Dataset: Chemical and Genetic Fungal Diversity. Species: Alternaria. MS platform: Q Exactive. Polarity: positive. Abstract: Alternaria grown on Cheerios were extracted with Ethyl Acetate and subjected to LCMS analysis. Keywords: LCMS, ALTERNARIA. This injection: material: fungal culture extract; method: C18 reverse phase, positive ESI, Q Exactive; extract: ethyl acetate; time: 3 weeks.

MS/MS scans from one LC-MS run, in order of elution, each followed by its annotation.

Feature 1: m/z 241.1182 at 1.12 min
57.0702,52 (C4H9+); 74.9310,192; 81.0699,39; 121.0760,106 (C7H9N2+); 133.0762,55 (C8H9N2+); 135.0917,121 (C8H11N2+); 145.0762,80 (C9H9N2+ (loss of C2H8O4)); 153.0914,50 (C9H13O2+ (loss of C2H4N2O2)); 154.0947,77; 158.0603,47 (C10H8NO+ (loss of CH9NO3)); 161.1076,41 (C10H13N2+ (loss of CH4O4)); 163.0866,1000 (C9H11N2O+ (loss of C2H6O3)); 164.0905,48; 165.0662,129 (C8H9N2O2+ (loss of C3H8O2)); 173.9975,168; 179.9968,47; 181.0975,429 (C9H13N2O2+ (loss of C2H4O2)); 189.0026,307; 193.0609,64 (C9H9N2O3+ (loss of C2H8O)); 194.0371,74; 198.0080,584; 198.1125,165 (C10H16NO3+ (loss of HNCO)); 199.1166,600; 200.1182,122; 205.0971,42 (C11H13N2O2+ (loss of 2 H2O)); 223.1082,764 (C11H15N2O3+ (loss of H2O)); 237.0432,47; 241.1207,353 (C11H17N2O4+ (precursor))
ID: Likely formula C11H16N2O4 ([M+H]+, ion C11H17N2O4+). Confidence 0.96.

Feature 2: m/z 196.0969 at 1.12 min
81.0699,22; 109.0649,27; 110.0601,68 (C6H8NO+ (loss of C4H6O2)); 113.9638,29; 136.0394,1000 (C7H6NO2+ (loss of C3H8O)); 137.0432,49; 137.0597,66 (C8H9O2+ (loss of C2H5NO)); 150.0914,28; 154.0499,260 (C7H8NO3+ (loss of C3H6)); 163.0727,47; 165.0884,78; 178.0499,268; 178.0860,110 (C10H12NO2+ (loss of H2O)); 179.0703,23; 196.0969,429 (C10H14NO3+ (precursor))
ID: Composition C10H14NO3+; not identified further. Confidence 0.99.

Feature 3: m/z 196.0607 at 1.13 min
108.0444,21; 110.0601,91 (C6H8NO+ (loss of C3H2O3)); 113.9637,29; 136.0394,1000 (C7H6NO2+ (loss of C2H4O2)); 137.0431,33; 137.0597,43 (C8H9O2+ (loss of CHNO2)); 150.0913,29; 154.0499,245 (C7H8NO3+ (loss of C2H2O)); 163.0727,44; 165.0883,96; 178.0499,333 (C9H8NO3+ (loss of H2O)); 178.0859,105; 196.0604,49 (C9H10NO4+ (precursor))
ID: Likely formula C9H9NO4 ([M+H]+, ion C9H10NO4+). Confidence 0.98.

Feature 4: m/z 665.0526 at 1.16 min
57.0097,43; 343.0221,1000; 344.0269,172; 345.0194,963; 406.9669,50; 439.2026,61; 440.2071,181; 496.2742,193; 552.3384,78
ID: Unknown.

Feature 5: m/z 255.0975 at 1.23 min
57.0702,135 (C4H9+); 69.0700,108 (C5H9+); 71.0856,66 (C5H11+); 81.0698,107 (C6H9+); 83.0856,113 (C6H11+); 95.0856,124 (C7H11+); 97.0648,75 (C6H9O+); 97.1012,78 (C7H13+); 107.0857,69 (C8H11+); 110.0602,176 (C6H8NO+); 121.1012,94; 131.0732,354 (C9H9N+•); 135.1172,81 (C10H15+); 149.1325,73; 165.0660,1000 (C8H9N2O2+ (loss of C3H6O3)); 166.0699,69; 173.0835,190; 177.0661,299 (C9H9N2O2+ (loss of C2H6O3)); 178.0502,96 (C9H8NO3+ (loss of C2H7NO2)); 195.0768,754 (C9H11N2O3+ (loss of C2H4O2)); 195.1379,71; 207.0765,167 (C10H11N2O3+ (loss of CH4O2)); 215.0348,77; 219.0770,68 (C11H11N2O3+ (loss of 2 H2O)); 219.2107,105; 236.1052,75; 237.0875,642 (C11H13N2O4+ (loss of H2O)); 238.0902,68
ID: Composition C11H15N2O5+; not identified further. Confidence 1.00.

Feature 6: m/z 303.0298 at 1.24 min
102.0915,220; 113.0597,884 (C6H9O2+); 118.0651,170 (C8H8N+); 119.0491,41 (C8H7O+); 123.1168,85; 130.0652,162 (C9H8N+); 134.0599,76 (C8H8NO+); 143.0727,54; 146.0602,159 (C9H8NO+); 148.0759,47 (C9H10NO+); 158.0602,221 (C10H8NO+); 162.0787,88; 163.0867,198 (C9H11N2O+); 173.0710,65 (C10H9N2O+); 174.0789,47; 175.0869,123 (C10H11N2O+); 176.0706,158 (C10H10NO2+); 185.0712,70 (C11H9N2O+); 206.0367,151 (C11H9ClNO+ (loss of CH4ClNO2)); 219.0321,161 (C11H8ClN2O+ (loss of CH5ClO2)); 255.0086,161 (C11H9Cl2N2O+ (loss of CH4O2)); 258.0063,54; 261.0759,203; 262.0794,58; 273.0194,1000 (C11H11Cl2N2O2+ (loss of CH2O)); 274.0225,80; 285.0192,509 (C12H11Cl2N2O2+ (loss of H2O)); 286.0232,44
ID: Likely formula C12H12Cl2N2O3 ([M+H]+, ion C12H13Cl2N2O3+). Confidence 0.91.

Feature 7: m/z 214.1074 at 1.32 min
57.0702,101 (C4H9+); 70.0652,76 (C4H8N+); 85.0648,66 (C5H9O+); 86.0965,99 (C5H12N+); 126.0915,20; 129.0911,21; 139.0728,31; 149.9405,40; 151.0728,251; 152.0778,24; 153.1024,22; 154.0862,46 (C8H12NO2+ (loss of C2H4O2)); 169.0973,100; 172.0433,27; 172.0969,1000 (C8H14NO3+ (loss of C2H2O)); 173.1004,45; 196.0969,79 (C10H14NO3+ (loss of H2O)); 197.0924,74; 214.1075,272 (C10H16NO4+ (precursor))
ID: Composition C10H16NO4+; not identified further. Confidence 1.00.

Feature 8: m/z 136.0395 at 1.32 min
53.0390,32 (C4H5+ (loss of C3HNO2)); 55.0182,11; 67.0545,17; 68.0131,12; 79.0543,52; 80.0496,38 (C5H6N+ (loss of C2O2)); 81.0335,30 (C5H5O+ (loss of C2HNO)); 81.0699,42; 91.0543,79; 93.0699,31; 94.0651,8; 95.0365,9; 95.0492,16; 95.0858,15; 107.0493,30; 107.0856,22; 108.0445,383 (C6H6NO+ (loss of CO)); 108.0888,8; 109.0285,167 (C6H5O2+ (loss of HCN)); 109.0648,48; 118.0653,10; 119.0493,33; 119.0856,8; 126.0549,9; 127.0391,109; 136.0395,1000 (C7H6NO2+ (precursor))
ID: Composition C7H6NO2+; not identified further. Confidence 0.98.

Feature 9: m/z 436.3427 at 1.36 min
57.0702,135 (C4H9+); 71.0857,217 (C5H11+); 86.0349,24; 89.0599,33; 89.9303,21; 113.1325,23; 136.0616,32; 139.0726,39; 148.0610,32; 149.0235,1000 (C8H5O3+); 150.0269,50; 167.0337,228 (C8H7O4+); 191.1705,26; 268.1038,36; 369.0918,37; 372.0373,167; 373.0312,45; 394.1985,29; 411.1024,26
ID: Likely formula C26H42O4 ([M+NH4]+, ion C26H46NO4+). Confidence 0.96.

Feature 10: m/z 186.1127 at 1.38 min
57.0702,1000 (C4H9+); 67.0544,67 (C5H7+); 70.0652,50 (C4H8N+); 81.0699,224 (C6H9+); 85.0284,487 (C4H5O2+); 85.0648,131 (C5H9O+); 93.0699,59 (C7H9+ (loss of C2H7NO3)); 95.0856,53 (C7H11+ (loss of C2H5NO3)); 102.0550,940 (C4H8NO2+ (loss of C5H8O)); 102.0914,962 (C5H12NO+ (loss of C4H4O2)); 111.9993,147; 119.0072,143; 120.0151,164; 121.0047,458; 121.1012,185; 123.0805,122 (C8H11O+ (loss of CH5NO2)); 123.1168,68; 125.0598,52 (C7H9O2+ (loss of C2H7NO)); 128.0125,250; 129.0203,90; 130.0099,51; 132.0256,143; 133.0046,48; 142.0099,268; 149.0960,50; 151.0152,802; 160.0205,136; 167.1066,117
ID: Composition C9H16NO3+; not identified further. Confidence 0.96.

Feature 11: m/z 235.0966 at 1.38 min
95.0856,45 (C7H11+); 105.0701,38; 119.0856,62 (C9H11+); 129.0700,39; 131.0857,34; 139.0389,41 (C7H7O3+ (loss of C6H8O)); 147.0804,36; 147.1168,53 (C11H15+ (loss of C2O4)); 157.1010,72 (C12H13+ (loss of CH2O4)); 159.1170,83; 161.0961,186 (C11H13O+ (loss of C2H2O3)); 174.0677,73; 175.0754,287 (C11H11O2+ (loss of C2H4O2)); 175.1114,92; 179.1068,51 (C11H15O2+ (loss of C2O2)); 185.0599,142 (C12H9O2+ (loss of CH6O2)); 185.0959,56; 189.0911,344 (C12H13O2+ (loss of CH2O2)); 189.1274,76; 191.0703,146 (C11H11O3+ (loss of C2H4O)); 193.0482,96; 193.1222,47; 203.1070,58; 207.0652,63 (C11H11O4+ (loss of C2H4)); 211.9409,35; 217.0858,1000 (C13H13O3+ (loss of H2O)); 218.0900,74; 235.0965,556 (C13H15O4+ (precursor))
ID: Likely formula C13H14O4 ([M+H]+, ion C13H15O4+). Confidence 0.83.

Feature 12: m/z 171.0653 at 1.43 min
57.0338,594 (C3H5O+); 72.0444,72; 83.0856,26; 89.0710,133; 97.0285,172 (C5H5O2+ (loss of C3H6O2)); 111.0441,44 (C6H7O2+ (loss of C2H4O2)); 125.0598,274 (C7H9O2+ (loss of CH2O2)); 130.9665,32; 135.0442,21; 139.0728,24; 148.0184,30; 148.9771,110; 153.0546,1000 (C8H9O3+ (loss of H2O)); 154.0581,55; 171.0654,491 (C8H11O4+ (precursor))
ID: Likely formula C8H10O4 ([M+H]+, ion C8H11O4+). Confidence 0.80.

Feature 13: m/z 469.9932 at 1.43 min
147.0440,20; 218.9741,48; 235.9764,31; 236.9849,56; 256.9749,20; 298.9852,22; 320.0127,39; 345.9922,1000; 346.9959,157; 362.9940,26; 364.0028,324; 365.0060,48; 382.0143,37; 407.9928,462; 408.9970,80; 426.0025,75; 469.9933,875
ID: Unassigned.

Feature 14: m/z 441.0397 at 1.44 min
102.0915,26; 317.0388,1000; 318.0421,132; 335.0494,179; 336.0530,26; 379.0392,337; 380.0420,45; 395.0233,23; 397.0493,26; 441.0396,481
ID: No annotation.

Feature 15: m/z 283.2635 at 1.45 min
55.0546,234 (C4H7+); 57.0702,630 (C4H9+); 69.0700,624 (C5H9+); 71.0856,637 (C5H11+); 81.0699,455 (C6H9+); 83.0856,626 (C6H11+); 85.1012,336 (C6H13+); 89.0597,1000; 93.0699,178 (C7H9+); 95.0855,477 (C7H11+); 97.0648,240 (C6H9O+); 97.1013,490 (C7H13+); 107.0854,258 (C8H11+); 109.1013,274 (C8H13+); 111.0805,185 (C7H11O+); 111.1167,223 (C8H15+); 121.1012,363; 133.0860,452; 135.1168,366 (C10H15+); 139.1114,219 (C9H15O+); 149.1326,323 (C11H17+); 163.1480,215; 177.0890,194; 177.1636,167; 221.0125,252; 239.0228,171; 247.2422,391 (C18H31+ (loss of 2 H2O)); 265.2527,267 (C18H33O+ (loss of H2O))
ID: Composition C18H35O2+; not identified further. Confidence 1.00.

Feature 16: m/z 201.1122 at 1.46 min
57.0702,125 (C4H9+); 62.0604,175; 67.0544,78 (C5H7+); 79.0543,263 (C6H7+); 81.0700,141 (C6H9+); 93.0700,239 (C7H9+); 95.0856,156 (C7H11+); 97.0649,89 (C6H9O+); 102.0915,104; 109.1013,224 (C8H13+ (loss of C2H4O4)); 119.0857,261 (C9H11+ (loss of CH6O4)); 121.1012,175; 123.0441,100 (C7H7O2+ (loss of C3H10O2)); 123.0803,100 (C8H11O+ (loss of C2H6O3)); 131.9745,137; 137.0962,363 (C9H13O+ (loss of CH2O2 + H2O)); 139.0741,88; 147.0805,276 (C10H11O+ (loss of 3 H2O)); 148.0520,82; 154.0952,103; 155.0965,132; 155.1071,82 (C9H15O2+ (loss of CH2O2)); 157.0577,183; 158.0814,79; 159.9698,78; 165.0912,1000 (C10H13O2+ (loss of 2 H2O)); 183.1024,661 (C10H15O3+ (loss of H2O)); 201.1114,504 (C10H17O4+ (precursor))
ID: Composition C10H17O4+; not identified further. Confidence 1.00.

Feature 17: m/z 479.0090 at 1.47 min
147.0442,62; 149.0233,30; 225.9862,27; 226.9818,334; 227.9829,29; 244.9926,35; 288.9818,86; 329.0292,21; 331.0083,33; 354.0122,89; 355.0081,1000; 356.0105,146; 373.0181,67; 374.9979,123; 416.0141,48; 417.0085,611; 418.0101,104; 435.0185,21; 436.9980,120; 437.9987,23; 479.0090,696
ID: Unknown.

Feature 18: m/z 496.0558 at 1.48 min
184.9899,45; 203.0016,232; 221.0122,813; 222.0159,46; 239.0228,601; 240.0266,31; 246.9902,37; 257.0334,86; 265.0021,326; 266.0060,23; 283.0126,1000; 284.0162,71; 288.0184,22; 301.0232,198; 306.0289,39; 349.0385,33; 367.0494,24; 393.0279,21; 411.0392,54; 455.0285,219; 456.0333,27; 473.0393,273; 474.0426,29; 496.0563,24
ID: No confident match or formula.

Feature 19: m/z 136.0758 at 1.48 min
53.0390,63 (C4H5+ (loss of C4H5NO)); 67.0544,41 (C5H7+ (loss of C3H3NO)); 79.0543,108 (C6H7+ (loss of C2H3NO)); 80.0496,31; 81.0336,28; 81.0700,85 (C6H9+ (loss of C2HNO)); 91.0543,1000 (C7H7+ (loss of CH3NO)); 92.0576,53; 93.0699,49 (C7H9+ (loss of HNCO)); 94.0652,23; 95.0493,39; 95.0854,28; 107.0493,58 (C7H7O+ (loss of CH3N)); 107.0856,56; 108.0445,147 (C6H6NO+ (loss of C2H4)); 109.0285,333; 109.0649,102 (C7H9O+ (loss of HCN)); 118.0655,26; 119.0492,78 (C8H7O+ (loss of NH3)); 127.0391,216; 136.0758,470 (C8H10NO+ (precursor))
ID: Composition C8H10NO+; not identified further. Confidence 1.00.

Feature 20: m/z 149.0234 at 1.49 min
55.0183,5; 55.0545,6; 59.0495,64; 65.0388,70 (C5H5+ (loss of C3O3)); 73.0649,67; 79.0542,8; 83.0492,40; 91.0542,9; 93.0335,28 (C6H5O+ (loss of C2O2)); 93.0700,23; 94.0651,7; 103.0542,13; 105.0336,191 (C7H5O+ (loss of CO2)); 105.0697,9; 106.0371,10; 107.0492,7; 107.0855,8; 121.0285,91 (C7H5O2+ (loss of CO)); 121.0649,90; 121.1013,7; 122.0600,18; 122.0683,5; 131.0495,10; 133.0647,5; 149.0235,1000 (C8H5O3+ (precursor))
ID: Composition C8H5O3+; not identified further. Confidence 0.98.

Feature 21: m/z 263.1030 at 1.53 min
57.0702,20; 67.0544,30; 81.0700,56 (C6H9+); 91.0543,351 (C7H7+); 95.0856,49 (C7H11+); 109.1013,39; 116.0706,22; 120.0809,46 (C8H10N+); 123.1169,23; 130.0653,149 (C9H8N+); 147.0917,22; 157.0761,60 (C10H9N2+); 158.0600,39; 175.0868,438 (C10H11N2O+ (loss of C3H4O3)); 176.0904,21; 203.0818,626 (C11H11N2O2+ (loss of C2H4O2)); 204.0852,32; 217.0845,24; 221.0121,26; 239.0219,23; 245.0925,1000 (C13H13N2O3+ (loss of H2O)); 245.2264,60; 246.0959,72; 263.1007,88 (C13H15N2O4+ (precursor))
ID: Likely formula C13H14N2O4 ([M+H]+, ion C13H15N2O4+). Likely class: Carboxylic acids and derivatives. Confidence 0.98.
Possible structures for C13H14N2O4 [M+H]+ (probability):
- O=C(O)CC1NC(=O)C(Cc2ccccc2)NC1=O 46%
- none of these 54%

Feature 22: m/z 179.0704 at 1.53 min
56.9651,52; 57.0702,33; 58.0655,56; 91.0542,60 (C7H7+ (loss of C3H4O3)); 95.0492,91 (C6H7O+ (loss of C4H4O2)); 105.0700,117 (C8H9+ (loss of C2H2O3)); 107.0492,51 (C7H7O+ (loss of C3H4O2)); 119.0493,161 (C8H7O+ (loss of C2H4O2)); 120.0446,198; 121.0649,229 (C8H9O+ (loss of C2H2O2)); 123.0442,53 (C7H7O2+ (loss of C3H4O)); 133.0650,513 (C9H9O+ (loss of CH2O2)); 133.1013,37; 134.0686,41; 135.0441,42 (C8H7O2+ (loss of C2H4O)); 136.0284,43; 137.0600,54 (C8H9O2+ (loss of C2H2O)); 138.0551,57; 138.0914,43; 147.0442,46 (C9H7O2+ (loss of CH4O)); 150.0915,153; 151.0395,35; 151.0756,65 (C9H11O2+ (loss of CO)); 152.0704,32; 160.0756,44; 161.0598,1000 (C10H9O2+ (loss of H2O)); 162.0634,53; 179.0700,499 (C10H11O3+ (precursor))
ID: Composition C10H11O3+; not identified further. Confidence 1.00.
